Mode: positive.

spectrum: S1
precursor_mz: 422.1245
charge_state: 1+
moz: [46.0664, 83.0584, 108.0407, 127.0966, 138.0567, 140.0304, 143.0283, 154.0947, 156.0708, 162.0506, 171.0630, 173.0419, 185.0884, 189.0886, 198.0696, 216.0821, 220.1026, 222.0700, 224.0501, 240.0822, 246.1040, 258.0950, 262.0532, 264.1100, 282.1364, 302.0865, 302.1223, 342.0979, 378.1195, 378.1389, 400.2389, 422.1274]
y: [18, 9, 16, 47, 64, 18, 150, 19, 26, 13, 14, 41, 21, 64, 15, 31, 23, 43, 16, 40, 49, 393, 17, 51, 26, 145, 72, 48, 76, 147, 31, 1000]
label: ["C2H8N+", null, "C4H7NNaO+", null, null, "C4H7NNaO3+", null, null, null, null, null, null, null, null, null, "C7H15NNaO5+", null, "C9H13NNaO4+", null, "C9H15NNaO5+ loss of C5H10O7", null, null, null, null, null, "C12H16NO8+ loss of C2H9NaO4", null, null, null, "C13H25NNaO10+ loss of CO2", null, "precursor"]
Interpretation: Likely formula C14H25NO12 ([M+Na]+, ion C14H25NNaO12+). This ion alone may not settle the call. RT = 402 s

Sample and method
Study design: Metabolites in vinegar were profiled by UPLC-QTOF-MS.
Preparation in this study: UPLC-QTOF-MS of vinegar, positive mode.
Sample: run type: pooled QC; method: positive mode UPLC-QTOF
Dataset: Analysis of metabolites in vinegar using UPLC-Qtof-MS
